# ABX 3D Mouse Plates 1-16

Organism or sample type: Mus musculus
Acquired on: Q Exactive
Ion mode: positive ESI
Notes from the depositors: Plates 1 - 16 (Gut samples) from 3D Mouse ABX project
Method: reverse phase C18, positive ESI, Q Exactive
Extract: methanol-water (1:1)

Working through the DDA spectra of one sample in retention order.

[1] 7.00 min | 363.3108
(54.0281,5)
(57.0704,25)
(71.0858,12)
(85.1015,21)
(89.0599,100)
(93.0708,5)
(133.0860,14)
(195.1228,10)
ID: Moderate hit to 3,6,9,12-Tetraoxatetracosan-1-ol, CCCCCCCCCCCCOCCOCCOCCOCCO; C20H42O5 as [M+H]+. The formula is firmer than the structure. Chain, branch and double-bond positions are not determined.
Annotated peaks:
- 57.0704 = C4H9+
- 71.0858 = C5H11+
- 85.1015 = C6H13+
- 195.1228 = C8H19O5+

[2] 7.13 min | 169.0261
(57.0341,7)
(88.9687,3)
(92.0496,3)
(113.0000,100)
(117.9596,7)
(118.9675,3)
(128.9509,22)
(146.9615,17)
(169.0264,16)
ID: Likely formula C4H9O5P ([M+H]+, ion C4H10O5P+).
Chance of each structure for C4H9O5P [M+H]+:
- methyl oxiran-2-ylmethyl hydrogen phosphate, COP(=O)(O)OCC1CO1, p=0.13
- COP1(=O)OCC(O)CO1, p=0.03
- other, p=0.84
Annotated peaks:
- 57.0341 = C3H5O+
- 113.0000 = CH6O4P+
- 169.0264 = C4H10O5P+ (precursor)

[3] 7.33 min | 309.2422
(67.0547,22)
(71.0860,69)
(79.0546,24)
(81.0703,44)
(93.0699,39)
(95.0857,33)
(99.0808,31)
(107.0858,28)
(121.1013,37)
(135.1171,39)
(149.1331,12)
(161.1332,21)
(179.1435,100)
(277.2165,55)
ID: The ion is C19H33O3+.
Annotated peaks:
- 67.0547 = C5H7+
- 71.0860 = C5H11+
- 79.0546 = C6H7+
- 81.0703 = C6H9+
- 93.0699 = C7H9+
- 95.0857 = C7H11+
- 99.0808 = C6H11O+
- 107.0858 = C8H11+
- 121.1013 = C9H13+
- 135.1171 = C10H15+
- 149.1331 = C11H17+
- 161.1332 = C12H17+
- 179.1435 = C12H19O+
- 277.2165 = C18H29O2+

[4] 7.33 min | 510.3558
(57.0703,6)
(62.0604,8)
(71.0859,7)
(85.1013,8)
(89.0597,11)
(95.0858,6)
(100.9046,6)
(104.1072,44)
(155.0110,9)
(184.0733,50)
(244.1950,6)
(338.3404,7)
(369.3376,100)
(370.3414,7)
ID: The ion is C25H53NO7P+. Class: Glycerophospholipids.
Annotated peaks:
- 57.0703 = C4H9+
- 62.0604 = C2H8NO+
- 71.0859 = C5H11+
- 85.1013 = C6H13+
- 95.0858 = C7H11+
- 104.1072 = C5H14NO+
- 155.0110 = C3H8O5P+
- 184.0733 = C5H15NO4P+
- 369.3376 = C23H45O3+

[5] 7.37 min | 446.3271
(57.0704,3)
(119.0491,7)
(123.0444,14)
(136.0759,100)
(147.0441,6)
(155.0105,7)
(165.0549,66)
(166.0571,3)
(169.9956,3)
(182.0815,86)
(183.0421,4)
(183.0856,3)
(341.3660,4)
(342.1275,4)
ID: The ion is C27H44NO4+. Class: Carboxylic acids and derivatives.
Annotated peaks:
- 119.0491 = C8H7O+
- 123.0444 = C7H7O2+
- 136.0759 = C8H10NO+
- 147.0441 = C9H7O2+
- 165.0549 = C9H9O3+
- 182.0815 = C9H12NO3+

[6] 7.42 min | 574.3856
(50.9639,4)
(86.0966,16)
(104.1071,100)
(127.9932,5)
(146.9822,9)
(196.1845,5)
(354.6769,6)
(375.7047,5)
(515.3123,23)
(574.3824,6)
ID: Likely formula C28H58NO7P ([M+Na]+, ion C28H58NNaO7P+).
Annotated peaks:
- 86.0966 = C5H12N+
- 104.1071 = C5H14NO+
- 146.9822 = C2H5NaO4P+
- 515.3123 = C25H49NaO7P+
- 574.3824 = C28H58NNaO7P+ (precursor)

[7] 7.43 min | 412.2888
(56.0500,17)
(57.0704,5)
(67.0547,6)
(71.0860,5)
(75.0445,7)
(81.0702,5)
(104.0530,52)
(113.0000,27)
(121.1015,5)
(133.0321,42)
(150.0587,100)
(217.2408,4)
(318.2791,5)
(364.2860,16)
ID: Likely formula C23H41NO3S ([M+H]+, ion C23H42NO3S+).
Annotated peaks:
- 56.0500 = C3H6N+
- 57.0704 = C4H9+
- 67.0547 = C5H7+
- 71.0860 = C5H11+
- 75.0445 = C3H7O2+
- 81.0702 = C6H9+
- 104.0530 = C4H10NS+
- 121.1015 = C9H13+
- 133.0321 = C5H9O2S+
- 150.0587 = C5H12NO2S+
- 318.2791 = C21H36NO+
- 364.2860 = C22H38NO3+

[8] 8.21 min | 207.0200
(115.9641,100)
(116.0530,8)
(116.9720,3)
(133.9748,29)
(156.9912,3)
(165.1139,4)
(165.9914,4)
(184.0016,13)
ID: No annotation.

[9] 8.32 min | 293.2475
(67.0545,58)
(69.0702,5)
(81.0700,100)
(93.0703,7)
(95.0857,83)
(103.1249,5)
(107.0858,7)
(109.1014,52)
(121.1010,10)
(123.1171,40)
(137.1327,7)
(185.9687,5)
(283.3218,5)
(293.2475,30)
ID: The ion is C19H33O2+.
Annotated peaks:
- 67.0545 = C5H7+
- 69.0702 = C5H9+
- 81.0700 = C6H9+
- 93.0703 = C7H9+
- 95.0857 = C7H11+
- 107.0858 = C8H11+
- 109.1014 = C8H13+
- 121.1010 = C9H13+
- 123.1171 = C9H15+
- 137.1327 = C10H17+
- 293.2475 = C19H33O2+ (precursor)

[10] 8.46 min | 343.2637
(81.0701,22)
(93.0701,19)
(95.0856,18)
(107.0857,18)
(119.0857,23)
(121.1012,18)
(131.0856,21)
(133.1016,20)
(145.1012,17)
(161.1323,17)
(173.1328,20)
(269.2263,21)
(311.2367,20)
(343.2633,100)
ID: The ion is C23H35O2+. Class: Fatty Acyls.
Annotated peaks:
- 81.0701 = C6H9+
- 93.0701 = C7H9+
- 95.0856 = C7H11+
- 107.0857 = C8H11+
- 119.0857 = C9H11+
- 121.1012 = C9H13+
- 131.0856 = C10H11+
- 133.1016 = C10H13+
- 145.1012 = C11H13+
- 161.1323 = C12H17+
- 173.1328 = C13H17+
- 269.2263 = C20H29+
- 311.2367 = C22H31O+
- 343.2633 = C23H35O2+ (precursor)

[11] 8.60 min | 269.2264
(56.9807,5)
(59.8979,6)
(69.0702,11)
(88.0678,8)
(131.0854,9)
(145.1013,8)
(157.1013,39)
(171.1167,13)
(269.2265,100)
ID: The ion is C20H29+.
Annotated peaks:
- 69.0702 = C5H9+
- 131.0854 = C10H11+
- 145.1013 = C11H13+
- 157.1013 = C12H13+
- 171.1167 = C13H15+
- 269.2265 = C20H29+ (precursor)

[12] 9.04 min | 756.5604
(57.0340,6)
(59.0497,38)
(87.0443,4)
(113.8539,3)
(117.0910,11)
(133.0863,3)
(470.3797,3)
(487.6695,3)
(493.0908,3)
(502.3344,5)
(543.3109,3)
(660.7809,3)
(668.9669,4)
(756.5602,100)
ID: Lipid HexCer 34:0;O4 (C40H79NO10, [M+Na]+); chains and positions are not fixed. This ion alone may not settle the call.
Annotated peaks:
- 57.0340 = C3H5O+
- 59.0497 = C3H7O+
- 87.0443 = C4H7O2+
- 117.0910 = C6H13O2+
- 502.3344 = C24H49NNaO8+
- 756.5602 = C40H79NNaO10+ (precursor)

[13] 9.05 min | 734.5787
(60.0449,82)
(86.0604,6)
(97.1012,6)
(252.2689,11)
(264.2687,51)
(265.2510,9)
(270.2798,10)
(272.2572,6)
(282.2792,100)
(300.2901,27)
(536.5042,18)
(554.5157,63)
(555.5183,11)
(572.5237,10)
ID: Likely formula C40H79NO10 ([M+H]+, ion C40H80NO10+).
Annotated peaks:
- 60.0449 = C2H6NO+
- 86.0604 = C4H8NO+
- 97.1012 = C7H13+
- 252.2689 = C17H34N+
- 264.2687 = C18H34N+
- 270.2798 = C17H36NO+
- 282.2792 = C18H36NO+
- 300.2901 = C18H38NO2+
- 536.5042 = C34H66NO3+
- 554.5157 = C34H68NO4+
- 572.5237 = C34H70NO5+
